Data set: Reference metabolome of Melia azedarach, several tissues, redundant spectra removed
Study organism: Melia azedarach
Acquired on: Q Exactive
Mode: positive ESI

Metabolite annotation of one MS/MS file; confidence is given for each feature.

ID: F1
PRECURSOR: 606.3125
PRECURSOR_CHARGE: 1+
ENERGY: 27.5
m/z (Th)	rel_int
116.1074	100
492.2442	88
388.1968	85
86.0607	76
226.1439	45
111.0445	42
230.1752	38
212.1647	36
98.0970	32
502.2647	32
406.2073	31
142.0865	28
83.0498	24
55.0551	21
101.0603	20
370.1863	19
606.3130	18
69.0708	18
Composition C28H48NO13+; not identified further. Estimated probability 0.95.
Peaks: m/z 606.3130 C28H48NO13+ precursor | m/z 502.2647 C24H40NO10+ loss of C4H8O3 | m/z 492.2442 C22H38NO11+ loss of C6H10O2 | m/z 406.2073 C18H32NO9+ | m/z 388.1968 C18H30NO8+ | m/z 370.1863 C18H28NO7+ | m/z 230.1752 C12H24NO3+ | m/z 226.1439 C12H20NO3+ | m/z 212.1647 C12H22NO2+ | m/z 142.0865 C7H12NO2+ | m/z 116.1074 C6H14NO+ | m/z 111.0445 C6H7O2+ | m/z 101.0603 C5H9O2+ | m/z 98.0970 C6H12N+ | m/z 86.0607 C4H8NO+ | m/z 83.0498 C5H7O+ | m/z 69.0708 C5H9+ | m/z 55.0551 C4H7+

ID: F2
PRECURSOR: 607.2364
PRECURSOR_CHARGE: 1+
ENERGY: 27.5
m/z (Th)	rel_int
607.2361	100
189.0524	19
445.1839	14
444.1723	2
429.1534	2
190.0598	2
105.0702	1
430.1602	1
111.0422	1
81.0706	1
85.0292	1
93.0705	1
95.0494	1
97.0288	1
C28H40NaO13+; most likely C28H40O13 as [M+Na]+. No structure assigned. Class: Lignan glycosides. Estimated probability 0.97.
Structure candidates for C28H40O13 [M+Na]+, most likely first: COc1cc(CC(CO)C(CO)Cc2cc(OC)c(OC3OC(CO)C(O)C(O)C3O)c(OC)c2)cc(OC)c1O (0.45) | COCC(Cc1cc(OC)c(O)c(OC)c1)C(COC1OC(CO)C(O)C(O)C1O)Cc1cc(O)c(O)c(OC)c1 (0.04) | COc1cc(CC(CO)C(COC2OC(CO)C(O)C(O)C2O)Cc2cc(OC)c(O)c(OC)c2)cc(OC)c1O (0.03) | none of these (0.48)
Peaks: m/z 607.2361 C28H40NaO13+ precursor | m/z 445.1839 C22H30NaO8+ loss of C6H10O5 | m/z 429.1534 C21H26NaO8+ loss of C7H14O5 | m/z 189.0524 C9H10NaO3+

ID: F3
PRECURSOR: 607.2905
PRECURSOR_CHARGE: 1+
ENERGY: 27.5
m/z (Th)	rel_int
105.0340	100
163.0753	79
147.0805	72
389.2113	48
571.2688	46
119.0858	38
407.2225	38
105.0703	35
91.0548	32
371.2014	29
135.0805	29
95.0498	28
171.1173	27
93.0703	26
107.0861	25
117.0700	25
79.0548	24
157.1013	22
C35H43O9+; most likely C35H42O9 as [M+H]+. No structure assigned. Class: Prenol lipids. Estimated probability 0.99.
Peaks: m/z 571.2688 C35H39O7+ loss of 2 H2O | m/z 407.2225 C26H31O4+ | m/z 389.2113 C26H29O3+ | m/z 371.2014 C26H27O2+ | m/z 171.1173 C13H15+ | m/z 163.0753 C10H11O2+ | m/z 157.1013 C12H13+ | m/z 147.0805 C10H11O+ | m/z 135.0805 C9H11O+ | m/z 119.0858 C9H11+ | m/z 117.0700 C9H9+ | m/z 107.0861 C8H11+ | m/z 105.0703 C8H9+ | m/z 105.0340 C7H5O+ | m/z 95.0498 C6H7O+ | m/z 93.0703 C7H9+ | m/z 91.0548 C7H7+ | m/z 79.0548 C6H7+

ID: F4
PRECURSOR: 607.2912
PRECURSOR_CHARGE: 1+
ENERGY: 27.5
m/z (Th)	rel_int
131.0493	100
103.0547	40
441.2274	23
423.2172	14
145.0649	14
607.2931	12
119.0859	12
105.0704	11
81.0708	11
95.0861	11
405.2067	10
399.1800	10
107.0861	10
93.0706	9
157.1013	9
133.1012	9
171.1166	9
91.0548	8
Composition C35H43O9+; not identified further. Estimated probability 0.99.
Peaks: m/z 607.2931 C35H43O9+ precursor | m/z 441.2274 C26H33O6+ loss of C9H10O3 | m/z 423.2172 C26H31O5+ loss of C9H12O4 | m/z 405.2067 C26H29O4+ | m/z 399.1800 C23H27O6+ | m/z 171.1166 C13H15+ | m/z 157.1013 C12H13+ | m/z 145.0649 C10H9O+ | m/z 133.1012 C10H13+ | m/z 131.0493 C9H7O+ | m/z 119.0859 C9H11+ | m/z 107.0861 C8H11+ | m/z 105.0704 C8H9+ | m/z 103.0547 C8H7+ | m/z 95.0861 C7H11+ | m/z 93.0706 C7H9+ | m/z 91.0548 C7H7+ | m/z 81.0708 C6H9+

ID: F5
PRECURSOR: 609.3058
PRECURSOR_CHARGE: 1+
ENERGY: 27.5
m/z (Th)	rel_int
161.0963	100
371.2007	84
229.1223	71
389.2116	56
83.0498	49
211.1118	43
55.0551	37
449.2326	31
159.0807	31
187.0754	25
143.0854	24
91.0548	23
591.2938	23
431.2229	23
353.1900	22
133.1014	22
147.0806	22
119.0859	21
C35H45O9+; most likely C35H44O9 as [M+H]+. No structure assigned. Estimated probability 0.88.
Peaks: m/z 449.2326 C28H33O5+ loss of C7H12O4 | m/z 431.2229 C28H31O4+ loss of C7H14O5 | m/z 389.2116 C26H29O3+ | m/z 371.2007 C26H27O2+ | m/z 353.1900 C26H25O+ | m/z 229.1223 C15H17O2+ | m/z 211.1118 C15H15O+ | m/z 187.0754 C12H11O2+ | m/z 161.0963 C11H13O+ | m/z 159.0807 C11H11O+ | m/z 147.0806 C10H11O+ | m/z 143.0854 C11H11+ | m/z 133.1014 C10H13+ | m/z 119.0859 C9H11+ | m/z 91.0548 C7H7+ | m/z 83.0498 C5H7O+ | m/z 55.0551 C4H7+

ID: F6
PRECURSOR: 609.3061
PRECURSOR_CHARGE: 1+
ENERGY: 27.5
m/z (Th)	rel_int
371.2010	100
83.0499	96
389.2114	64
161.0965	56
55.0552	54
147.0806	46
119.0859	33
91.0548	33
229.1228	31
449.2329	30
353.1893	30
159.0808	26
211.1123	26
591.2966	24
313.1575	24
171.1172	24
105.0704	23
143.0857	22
C35H45O9+; most likely C35H44O9 as [M+H]+. No structure assigned. Estimated probability 0.89.
Peaks: m/z 591.2966 C35H43O8+ loss of H2O | m/z 449.2329 C28H33O5+ loss of C7H12O4 | m/z 389.2114 C26H29O3+ | m/z 371.2010 C26H27O2+ | m/z 229.1228 C15H17O2+ | m/z 211.1123 C15H15O+ | m/z 171.1172 C13H15+ | m/z 161.0965 C11H13O+ | m/z 159.0808 C11H11O+ | m/z 147.0806 C10H11O+ | m/z 143.0857 C11H11+ | m/z 119.0859 C9H11+ | m/z 105.0704 C8H9+ | m/z 91.0548 C7H7+ | m/z 83.0499 C5H7O+ | m/z 55.0552 C4H7+

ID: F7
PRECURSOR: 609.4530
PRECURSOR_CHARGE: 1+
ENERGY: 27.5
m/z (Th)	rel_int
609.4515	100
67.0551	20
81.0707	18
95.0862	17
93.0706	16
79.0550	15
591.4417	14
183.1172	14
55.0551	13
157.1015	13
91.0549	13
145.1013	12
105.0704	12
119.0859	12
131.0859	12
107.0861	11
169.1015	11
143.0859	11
Composition C39H61O5+; not identified further. Estimated probability 0.95.
Peaks: m/z 609.4515 C39H61O5+ precursor | m/z 591.4417 C39H59O4+ loss of H2O | m/z 183.1172 C14H15+ | m/z 169.1015 C13H13+ | m/z 157.1015 C12H13+ | m/z 145.1013 C11H13+ | m/z 143.0859 C11H11+ | m/z 131.0859 C10H11+ | m/z 119.0859 C9H11+ | m/z 107.0861 C8H11+ | m/z 105.0704 C8H9+ | m/z 95.0862 C7H11+ | m/z 93.0706 C7H9+ | m/z 91.0549 C7H7+ | m/z 81.0707 C6H9+ | m/z 79.0550 C6H7+ | m/z 67.0551 C5H7+ | m/z 55.0551 C4H7+

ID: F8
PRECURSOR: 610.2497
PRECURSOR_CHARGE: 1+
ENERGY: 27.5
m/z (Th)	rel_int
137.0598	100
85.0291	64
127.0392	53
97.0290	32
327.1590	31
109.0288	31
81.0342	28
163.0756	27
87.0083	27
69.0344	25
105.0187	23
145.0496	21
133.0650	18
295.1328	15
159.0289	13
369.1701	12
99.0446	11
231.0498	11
C29H40NO13+; most likely C29H36O13 as [M+NH4]+. No structure assigned. Estimated probability 0.96.
Peaks: m/z 369.1701 C22H25O5+ | m/z 327.1590 C20H23O4+ | m/z 295.1328 C19H19O3+ | m/z 231.0498 C9H11O7+ | m/z 163.0756 C10H11O2+ | m/z 159.0289 C6H7O5+ | m/z 145.0496 C6H9O4+ | m/z 137.0598 C8H9O2+ | m/z 133.0650 C9H9O+ | m/z 127.0392 C6H7O3+ | m/z 109.0288 C6H5O2+ | m/z 105.0187 C3H5O4+ | m/z 99.0446 C5H7O2+ | m/z 97.0290 C5H5O2+ | m/z 87.0083 C3H3O3+ | m/z 85.0291 C4H5O2+ | m/z 81.0342 C5H5O+ | m/z 69.0344 C4H5O+

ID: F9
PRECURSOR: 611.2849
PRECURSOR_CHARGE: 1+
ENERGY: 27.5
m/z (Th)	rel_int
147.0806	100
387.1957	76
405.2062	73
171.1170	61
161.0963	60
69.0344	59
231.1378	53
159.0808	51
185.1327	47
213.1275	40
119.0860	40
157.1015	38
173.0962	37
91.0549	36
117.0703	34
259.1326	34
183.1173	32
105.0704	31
Composition C34H43O10+; not identified further. Estimated probability 0.99.
Peaks: m/z 405.2062 C26H29O4+ | m/z 387.1957 C26H27O3+ | m/z 259.1326 C16H19O3+ | m/z 231.1378 C15H19O2+ | m/z 213.1275 C15H17O+ | m/z 185.1327 C14H17+ | m/z 183.1173 C14H15+ | m/z 173.0962 C12H13O+ | m/z 171.1170 C13H15+ | m/z 161.0963 C11H13O+ | m/z 159.0808 C11H11O+ | m/z 157.1015 C12H13+ | m/z 147.0806 C10H11O+ | m/z 119.0860 C9H11+ | m/z 117.0703 C9H9+ | m/z 105.0704 C8H9+ | m/z 91.0549 C7H7+ | m/z 69.0344 C4H5O+

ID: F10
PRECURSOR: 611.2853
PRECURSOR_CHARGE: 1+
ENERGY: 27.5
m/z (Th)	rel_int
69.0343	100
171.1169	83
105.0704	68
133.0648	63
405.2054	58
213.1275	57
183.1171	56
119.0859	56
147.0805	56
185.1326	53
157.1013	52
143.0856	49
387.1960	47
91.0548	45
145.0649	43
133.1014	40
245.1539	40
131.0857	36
Composition C34H43O10+; not identified further. Estimated probability 0.99.
Peaks: m/z 387.1960 C26H27O3+ | m/z 245.1539 C16H21O2+ | m/z 213.1275 C15H17O+ | m/z 185.1326 C14H17+ | m/z 183.1171 C14H15+ | m/z 171.1169 C13H15+ | m/z 157.1013 C12H13+ | m/z 147.0805 C10H11O+ | m/z 145.0649 C10H9O+ | m/z 143.0856 C11H11+ | m/z 133.1014 C10H13+ | m/z 133.0648 C9H9O+ | m/z 131.0857 C10H11+ | m/z 119.0859 C9H11+ | m/z 105.0704 C8H9+ | m/z 91.0548 C7H7+ | m/z 69.0343 C4H5O+

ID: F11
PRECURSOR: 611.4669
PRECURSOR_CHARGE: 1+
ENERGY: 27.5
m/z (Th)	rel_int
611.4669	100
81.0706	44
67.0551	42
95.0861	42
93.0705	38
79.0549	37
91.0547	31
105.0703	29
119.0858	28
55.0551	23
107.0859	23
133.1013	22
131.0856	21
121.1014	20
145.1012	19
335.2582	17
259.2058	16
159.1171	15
Composition C39H63O5+; not identified further. Estimated probability 0.99.
Peaks: m/z 611.4669 C39H63O5+ precursor | m/z 335.2582 C21H35O3+ | m/z 259.2058 C18H27O+ | m/z 159.1171 C12H15+ | m/z 145.1012 C11H13+ | m/z 133.1013 C10H13+ | m/z 131.0856 C10H11+ | m/z 121.1014 C9H13+ | m/z 119.0858 C9H11+ | m/z 107.0859 C8H11+ | m/z 105.0703 C8H9+ | m/z 95.0861 C7H11+ | m/z 93.0705 C7H9+ | m/z 91.0547 C7H7+ | m/z 81.0706 C6H9+ | m/z 79.0549 C6H7+ | m/z 67.0551 C5H7+ | m/z 55.0551 C4H7+

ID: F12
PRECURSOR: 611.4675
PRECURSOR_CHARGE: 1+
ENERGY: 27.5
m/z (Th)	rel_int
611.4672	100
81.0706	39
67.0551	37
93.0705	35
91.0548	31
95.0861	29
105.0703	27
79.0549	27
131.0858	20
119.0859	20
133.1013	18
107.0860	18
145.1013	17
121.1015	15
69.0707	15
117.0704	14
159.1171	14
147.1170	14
Composition C39H63O5+; not identified further. Estimated probability 0.99.
Peaks: m/z 611.4672 C39H63O5+ precursor | m/z 159.1171 C12H15+ | m/z 147.1170 C11H15+ | m/z 145.1013 C11H13+ | m/z 133.1013 C10H13+ | m/z 131.0858 C10H11+ | m/z 121.1015 C9H13+ | m/z 119.0859 C9H11+ | m/z 117.0704 C9H9+ | m/z 107.0860 C8H11+ | m/z 105.0703 C8H9+ | m/z 95.0861 C7H11+ | m/z 93.0705 C7H9+ | m/z 91.0548 C7H7+ | m/z 81.0706 C6H9+ | m/z 79.0549 C6H7+ | m/z 69.0707 C5H9+ | m/z 67.0551 C5H7+

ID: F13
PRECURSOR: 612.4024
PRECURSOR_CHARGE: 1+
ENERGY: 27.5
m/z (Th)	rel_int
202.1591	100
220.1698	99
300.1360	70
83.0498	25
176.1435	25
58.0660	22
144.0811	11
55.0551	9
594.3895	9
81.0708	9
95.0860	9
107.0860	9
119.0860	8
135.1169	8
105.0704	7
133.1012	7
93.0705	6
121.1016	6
Best formula C33H58NO7P as [M+H]+; not identified further.
Peaks: m/z 300.1360 C14H23NO4P+ | m/z 220.1698 C14H22NO+ | m/z 202.1591 C14H20N+ | m/z 176.1435 C12H18N+ | m/z 144.0811 C10H10N+ | m/z 135.1169 C10H15+ | m/z 133.1012 C10H13+ | m/z 121.1016 C9H13+ | m/z 119.0860 C9H11+ | m/z 107.0860 C8H11+ | m/z 105.0704 C8H9+ | m/z 95.0860 C7H11+ | m/z 93.0705 C7H9+ | m/z 83.0498 C5H7O+ | m/z 81.0708 C6H9+ | m/z 58.0660 C3H8N+ | m/z 55.0551 C4H7+

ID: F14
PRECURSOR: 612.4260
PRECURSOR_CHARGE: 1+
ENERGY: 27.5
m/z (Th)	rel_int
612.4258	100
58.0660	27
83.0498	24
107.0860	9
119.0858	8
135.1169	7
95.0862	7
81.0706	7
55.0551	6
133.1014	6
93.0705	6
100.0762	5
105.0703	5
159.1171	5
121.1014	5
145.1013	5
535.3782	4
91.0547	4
Composition C37H58NO6+; not identified further. Estimated probability 0.99.
Peaks: m/z 612.4258 C37H58NO6+ precursor | m/z 535.3782 C35H51O4+ loss of C2H7NO2 | m/z 159.1171 C12H15+ | m/z 145.1013 C11H13+ | m/z 135.1169 C10H15+ | m/z 133.1014 C10H13+ | m/z 121.1014 C9H13+ | m/z 119.0858 C9H11+ | m/z 107.0860 C8H11+ | m/z 105.0703 C8H9+ | m/z 95.0862 C7H11+ | m/z 93.0705 C7H9+ | m/z 91.0547 C7H7+ | m/z 83.0498 C5H7O+ | m/z 81.0706 C6H9+ | m/z 55.0551 C4H7+

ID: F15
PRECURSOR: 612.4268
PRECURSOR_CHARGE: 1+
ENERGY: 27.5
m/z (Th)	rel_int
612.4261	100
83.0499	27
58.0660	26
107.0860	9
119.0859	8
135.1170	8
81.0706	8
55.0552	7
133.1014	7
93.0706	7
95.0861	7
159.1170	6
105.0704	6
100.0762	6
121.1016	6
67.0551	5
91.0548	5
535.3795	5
Composition C37H58NO6+; not identified further. Estimated probability 0.99.
Peaks: m/z 612.4261 C37H58NO6+ precursor | m/z 535.3795 C35H51O4+ loss of C2H7NO2 | m/z 159.1170 C12H15+ | m/z 135.1170 C10H15+ | m/z 133.1014 C10H13+ | m/z 121.1016 C9H13+ | m/z 119.0859 C9H11+ | m/z 107.0860 C8H11+ | m/z 105.0704 C8H9+ | m/z 95.0861 C7H11+ | m/z 93.0706 C7H9+ | m/z 91.0548 C7H7+ | m/z 83.0499 C5H7O+ | m/z 81.0706 C6H9+ | m/z 67.0551 C5H7+ | m/z 55.0552 C4H7+

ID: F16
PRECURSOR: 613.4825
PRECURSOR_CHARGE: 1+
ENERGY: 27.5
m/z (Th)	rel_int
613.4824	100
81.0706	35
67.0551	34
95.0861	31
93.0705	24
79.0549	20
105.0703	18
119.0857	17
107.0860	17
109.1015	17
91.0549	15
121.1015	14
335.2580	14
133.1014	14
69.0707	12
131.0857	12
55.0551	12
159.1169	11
C39H65O5+; most likely C39H64O5 as [M+H]+. No structure assigned. Class: Glycerolipids. Estimated probability 0.98.
Peaks: m/z 613.4824 C39H65O5+ precursor | m/z 335.2580 C21H35O3+ | m/z 159.1169 C12H15+ | m/z 133.1014 C10H13+ | m/z 131.0857 C10H11+ | m/z 121.1015 C9H13+ | m/z 119.0857 C9H11+ | m/z 109.1015 C8H13+ | m/z 107.0860 C8H11+ | m/z 105.0703 C8H9+ | m/z 95.0861 C7H11+ | m/z 93.0705 C7H9+ | m/z 91.0549 C7H7+ | m/z 81.0706 C6H9+ | m/z 79.0549 C6H7+ | m/z 69.0707 C5H9+ | m/z 67.0551 C5H7+ | m/z 55.0551 C4H7+

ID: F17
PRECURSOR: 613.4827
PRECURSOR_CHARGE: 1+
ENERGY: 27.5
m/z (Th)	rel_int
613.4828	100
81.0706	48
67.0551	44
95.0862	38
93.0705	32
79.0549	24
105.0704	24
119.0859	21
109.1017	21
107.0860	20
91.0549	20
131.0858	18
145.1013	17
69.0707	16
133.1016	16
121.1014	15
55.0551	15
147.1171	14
C39H65O5+; most likely C39H64O5 as [M+H]+. No structure assigned. Class: Glycerolipids. Estimated probability 0.98.
Peaks: m/z 613.4828 C39H65O5+ precursor | m/z 147.1171 C11H15+ | m/z 145.1013 C11H13+ | m/z 133.1016 C10H13+ | m/z 131.0858 C10H11+ | m/z 121.1014 C9H13+ | m/z 119.0859 C9H11+ | m/z 109.1017 C8H13+ | m/z 107.0860 C8H11+ | m/z 105.0704 C8H9+ | m/z 95.0862 C7H11+ | m/z 93.0705 C7H9+ | m/z 91.0549 C7H7+ | m/z 81.0706 C6H9+ | m/z 79.0549 C6H7+ | m/z 69.0707 C5H9+ | m/z 67.0551 C5H7+ | m/z 55.0551 C4H7+

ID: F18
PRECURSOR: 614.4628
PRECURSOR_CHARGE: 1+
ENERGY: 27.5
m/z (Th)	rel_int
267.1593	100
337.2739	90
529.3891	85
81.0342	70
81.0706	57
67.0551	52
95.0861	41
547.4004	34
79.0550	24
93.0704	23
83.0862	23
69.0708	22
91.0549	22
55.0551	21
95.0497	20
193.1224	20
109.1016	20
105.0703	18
C34H64NO8+; most likely C34H60O8 as [M+NH4]+. No structure assigned. Estimated probability 0.98.
Peaks: m/z 547.4004 C33H55O6+ loss of CH9NO2 | m/z 529.3891 C33H53O5+ loss of CH11NO3 | m/z 337.2739 C21H37O3+ | m/z 267.1593 C15H23O4+ | m/z 193.1224 C12H17O2+ | m/z 109.1016 C8H13+ | m/z 105.0703 C8H9+ | m/z 95.0861 C7H11+ | m/z 95.0497 C6H7O+ | m/z 93.0704 C7H9+ | m/z 91.0549 C7H7+ | m/z 83.0862 C6H11+ | m/z 81.0706 C6H9+ | m/z 81.0342 C5H5O+ | m/z 79.0550 C6H7+ | m/z 69.0708 C5H9+ | m/z 67.0551 C5H7+ | m/z 55.0551 C4H7+

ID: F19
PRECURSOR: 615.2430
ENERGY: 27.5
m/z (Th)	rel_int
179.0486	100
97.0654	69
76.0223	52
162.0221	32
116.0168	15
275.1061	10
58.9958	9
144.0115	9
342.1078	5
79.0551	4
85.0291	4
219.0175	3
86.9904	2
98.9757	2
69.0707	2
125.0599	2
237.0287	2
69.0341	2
No confident match or formula.

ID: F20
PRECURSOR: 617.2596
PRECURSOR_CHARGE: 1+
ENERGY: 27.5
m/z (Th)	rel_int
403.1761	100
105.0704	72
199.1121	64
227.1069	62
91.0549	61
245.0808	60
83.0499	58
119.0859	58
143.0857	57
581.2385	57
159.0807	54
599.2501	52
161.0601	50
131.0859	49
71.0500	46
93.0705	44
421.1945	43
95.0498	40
Composition C32H41O12+; not identified further. Estimated probability 0.99.
Peaks: m/z 599.2501 C32H39O11+ loss of H2O | m/z 581.2385 C32H37O10+ loss of 2 H2O | m/z 403.1761 C22H27O7+ | m/z 245.0808 C14H13O4+ | m/z 227.1069 C15H15O2+ | m/z 199.1121 C14H15O+ | m/z 161.0601 C10H9O2+ | m/z 159.0807 C11H11O+ | m/z 143.0857 C11H11+ | m/z 131.0859 C10H11+ | m/z 119.0859 C9H11+ | m/z 105.0704 C8H9+ | m/z 95.0498 C6H7O+ | m/z 93.0705 C7H9+ | m/z 91.0549 C7H7+ | m/z 83.0499 C5H7O+ | m/z 71.0500 C4H7O+

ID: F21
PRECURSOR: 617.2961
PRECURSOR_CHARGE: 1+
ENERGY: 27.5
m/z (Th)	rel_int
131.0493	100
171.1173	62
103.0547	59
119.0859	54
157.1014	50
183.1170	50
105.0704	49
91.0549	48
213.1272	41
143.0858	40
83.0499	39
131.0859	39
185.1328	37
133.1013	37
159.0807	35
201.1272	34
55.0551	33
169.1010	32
C33H45O11+; most likely C33H44O11 as [M+H]+. No structure assigned. Estimated probability 0.90.
Peaks: m/z 213.1272 C15H17O+ | m/z 201.1272 C14H17O+ | m/z 185.1328 C14H17+ | m/z 183.1170 C14H15+ | m/z 171.1173 C13H15+ | m/z 169.1010 C13H13+ | m/z 159.0807 C11H11O+ | m/z 157.1014 C12H13+ | m/z 143.0858 C11H11+ | m/z 133.1013 C10H13+ | m/z 131.0859 C10H11+ | m/z 131.0493 C9H7O+ | m/z 119.0859 C9H11+ | m/z 105.0704 C8H9+ | m/z 103.0547 C8H7+ | m/z 91.0549 C7H7+ | m/z 83.0499 C5H7O+ | m/z 55.0551 C4H7+

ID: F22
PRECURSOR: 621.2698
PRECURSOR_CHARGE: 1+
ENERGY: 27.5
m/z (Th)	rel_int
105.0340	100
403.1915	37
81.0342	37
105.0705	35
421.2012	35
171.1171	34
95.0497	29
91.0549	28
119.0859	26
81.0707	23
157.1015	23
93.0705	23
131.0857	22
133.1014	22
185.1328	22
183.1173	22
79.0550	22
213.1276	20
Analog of 10-Deacetylbaccatin III (CC(=O)OC12COC1CC(O)C1(C)C(=O)C(O)C3=C(C)C(O)CC(O)(C(OC(=O)c4ccccc4)C21)C3(C)C); mass difference +76.0313, +C6H4. Likely C35H40O10, observed as [M+H]+. The link is tentative.
Peaks: m/z 421.2012 C26H29O5+ | m/z 403.1915 C26H27O4+ | m/z 213.1276 C15H17O+ | m/z 183.1173 C14H15+ | m/z 171.1171 C13H15+ | m/z 157.1015 C12H13+ | m/z 133.1014 C10H13+ | m/z 131.0857 C10H11+ | m/z 119.0859 C9H11+ | m/z 105.0705 C8H9+ | m/z 105.0340 C7H5O+ | m/z 95.0497 C6H7O+ | m/z 93.0705 C7H9+ | m/z 91.0549 C7H7+ | m/z 81.0707 C6H9+ | m/z 79.0550 C6H7+

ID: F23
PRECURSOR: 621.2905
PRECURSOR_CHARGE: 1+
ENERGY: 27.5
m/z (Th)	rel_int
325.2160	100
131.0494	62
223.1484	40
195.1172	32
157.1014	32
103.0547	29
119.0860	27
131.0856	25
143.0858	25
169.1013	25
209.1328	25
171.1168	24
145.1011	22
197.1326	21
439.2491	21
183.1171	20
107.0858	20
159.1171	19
Composition C32H45O12+; not identified further. Estimated probability 0.98.
Peaks: m/z 439.2491 C27H35O5+ loss of C5H10O7 | m/z 325.2160 C22H29O2+ | m/z 223.1484 C17H19+ | m/z 209.1328 C16H17+ | m/z 197.1326 C15H17+ | m/z 195.1172 C15H15+ | m/z 183.1171 C14H15+ | m/z 171.1168 C13H15+ | m/z 169.1013 C13H13+ | m/z 159.1171 C12H15+ | m/z 157.1014 C12H13+ | m/z 145.1011 C11H13+ | m/z 143.0858 C11H11+ | m/z 131.0856 C10H11+ | m/z 131.0494 C9H7O+ | m/z 119.0860 C9H11+ | m/z 107.0858 C8H11+ | m/z 103.0547 C8H7+

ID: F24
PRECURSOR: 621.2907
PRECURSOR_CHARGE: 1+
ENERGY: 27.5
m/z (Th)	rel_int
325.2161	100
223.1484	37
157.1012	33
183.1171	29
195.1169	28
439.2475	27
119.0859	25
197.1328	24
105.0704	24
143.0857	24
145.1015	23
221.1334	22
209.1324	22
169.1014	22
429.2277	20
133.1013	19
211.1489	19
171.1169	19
Composition C32H45O12+; not identified further. Estimated probability 0.98.
Peaks: m/z 429.2277 C25H33O6+ loss of C7H12O6 | m/z 325.2161 C22H29O2+ | m/z 223.1484 C17H19+ | m/z 221.1334 C17H17+ | m/z 211.1489 C16H19+ | m/z 209.1324 C16H17+ | m/z 197.1328 C15H17+ | m/z 195.1169 C15H15+ | m/z 183.1171 C14H15+ | m/z 171.1169 C13H15+ | m/z 169.1014 C13H13+ | m/z 157.1012 C12H13+ | m/z 145.1015 C11H13+ | m/z 143.0857 C11H11+ | m/z 133.1013 C10H13+ | m/z 119.0859 C9H11+ | m/z 105.0704 C8H9+

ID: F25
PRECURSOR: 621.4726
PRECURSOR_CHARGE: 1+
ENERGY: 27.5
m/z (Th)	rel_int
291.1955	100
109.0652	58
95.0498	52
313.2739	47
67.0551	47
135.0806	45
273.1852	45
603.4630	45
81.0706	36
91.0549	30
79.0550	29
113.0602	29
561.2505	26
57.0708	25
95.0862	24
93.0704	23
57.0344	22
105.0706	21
Composition C37H65O7+; not identified further. Estimated probability 0.93.
Peaks: m/z 603.4630 C37H63O6+ loss of H2O | m/z 313.2739 C19H37O3+ | m/z 291.1955 C18H27O3+ | m/z 273.1852 C18H25O2+ | m/z 135.0806 C9H11O+ | m/z 113.0602 C6H9O2+ | m/z 109.0652 C7H9O+ | m/z 105.0706 C8H9+ | m/z 95.0862 C7H11+ | m/z 95.0498 C6H7O+ | m/z 93.0704 C7H9+ | m/z 91.0549 C7H7+ | m/z 81.0706 C6H9+ | m/z 79.0550 C6H7+ | m/z 67.0551 C5H7+ | m/z 57.0708 C4H9+ | m/z 57.0344 C3H5O+

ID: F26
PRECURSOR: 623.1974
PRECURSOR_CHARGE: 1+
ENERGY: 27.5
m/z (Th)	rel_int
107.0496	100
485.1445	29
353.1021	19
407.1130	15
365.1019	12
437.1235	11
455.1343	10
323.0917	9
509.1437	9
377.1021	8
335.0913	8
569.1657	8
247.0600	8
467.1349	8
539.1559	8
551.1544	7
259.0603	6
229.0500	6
C29H35O15+; most likely C29H34O15 as [M+H]+. No structure assigned. Estimated probability 0.98.
Peaks: m/z 569.1657 C29H29O12+ loss of 3 H2O | m/z 539.1559 C28H27O11+ loss of CH8O4 | m/z 485.1445 C25H25O10+ loss of C4H10O5 | m/z 455.1343 C24H23O9+ loss of C5H12O6 | m/z 365.1019 C21H17O6+ | m/z 353.1021 C20H17O6+ | m/z 335.0913 C20H15O5+ | m/z 323.0917 C19H15O5+ | m/z 259.0603 C14H11O5+ | m/z 247.0600 C13H11O5+ | m/z 229.0500 C13H9O4+ | m/z 107.0496 C7H7O+

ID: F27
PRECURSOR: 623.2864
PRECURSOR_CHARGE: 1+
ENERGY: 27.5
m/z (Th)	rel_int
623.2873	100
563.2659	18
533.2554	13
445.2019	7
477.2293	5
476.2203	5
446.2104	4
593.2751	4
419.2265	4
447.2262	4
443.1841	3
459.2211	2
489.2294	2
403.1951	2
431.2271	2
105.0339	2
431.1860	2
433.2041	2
C36H39N4O6+; most likely C36H38N4O6 as [M+H]+. No structure assigned. Class: Tetrapyrroles and derivatives. Estimated probability 0.93.
Peaks: m/z 623.2873 C36H39N4O6+ precursor | m/z 563.2659 C34H35N4O4+ loss of C2H4O2 | m/z 533.2554 C33H33N4O3+ loss of C3H6O3 | m/z 477.2293 C30H29N4O2+ loss of C6H10O4 | m/z 476.2203 C27H30N3O5+ loss of C9H9NO | m/z 459.2211 C32H29NO2+• | m/z 447.2262 C22H31N4O6+ loss of C14H8 | m/z 445.2019 C28H29O5+ loss of C8H10N4O | m/z 443.1841 C26H25N3O4+• | m/z 433.2041 C28H25N4O+ loss of C8H14O5 | m/z 431.1860 C27H27O5+ loss of C9H12N4O | m/z 419.2265 C30H29NO+• | m/z 403.1951 C29H25NO+• | m/z 105.0339 C7H5O+

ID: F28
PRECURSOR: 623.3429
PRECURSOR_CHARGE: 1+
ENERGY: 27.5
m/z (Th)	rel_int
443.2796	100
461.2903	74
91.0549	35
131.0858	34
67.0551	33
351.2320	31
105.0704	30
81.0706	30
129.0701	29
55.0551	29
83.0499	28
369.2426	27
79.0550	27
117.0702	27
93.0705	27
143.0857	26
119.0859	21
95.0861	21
Composition C33H51O11+; not identified further. Estimated probability 0.97.
Peaks: m/z 461.2903 C27H41O6+ loss of C6H10O5 | m/z 443.2796 C27H39O5+ loss of C6H12O6 | m/z 369.2426 C24H33O3+ | m/z 351.2320 C24H31O2+ | m/z 143.0857 C11H11+ | m/z 131.0858 C10H11+ | m/z 129.0701 C10H9+ | m/z 119.0859 C9H11+ | m/z 117.0702 C9H9+ | m/z 105.0704 C8H9+ | m/z 95.0861 C7H11+ | m/z 93.0705 C7H9+ | m/z 91.0549 C7H7+ | m/z 83.0499 C5H7O+ | m/z 81.0706 C6H9+ | m/z 79.0550 C6H7+ | m/z 67.0551 C5H7+ | m/z 55.0551 C4H7+

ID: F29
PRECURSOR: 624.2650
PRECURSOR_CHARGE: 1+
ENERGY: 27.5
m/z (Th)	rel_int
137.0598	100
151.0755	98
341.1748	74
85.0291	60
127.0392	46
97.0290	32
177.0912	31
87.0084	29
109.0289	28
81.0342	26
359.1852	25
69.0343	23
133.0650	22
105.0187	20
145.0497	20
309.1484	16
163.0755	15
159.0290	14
C30H42NO13+; most likely C30H38O13 as [M+NH4]+. No structure assigned. Estimated probability 0.98.
Structure candidates for C30H38O13 [M+NH4]+, most likely first: COc1ccc(CC2COCC2Cc2ccc(OC3OC(COC(=O)CC(=O)O)C(O)C(O)C3O)c(OC)c2)cc1OC (in silico) (0.13) | none of these (0.87)
Peaks: m/z 359.1852 C21H27O5+ | m/z 341.1748 C21H25O4+ | m/z 309.1484 C20H21O3+ | m/z 177.0912 C11H13O2+ | m/z 163.0755 C10H11O2+ | m/z 159.0290 C6H7O5+ | m/z 151.0755 C9H11O2+ | m/z 145.0497 C6H9O4+ | m/z 137.0598 C8H9O2+ | m/z 133.0650 C9H9O+ | m/z 127.0392 C6H7O3+ | m/z 109.0289 C6H5O2+ | m/z 105.0187 C3H5O4+ | m/z 97.0290 C5H5O2+ | m/z 87.0084 C3H3O3+ | m/z 85.0291 C4H5O2+ | m/z 81.0342 C5H5O+ | m/z 69.0343 C4H5O+
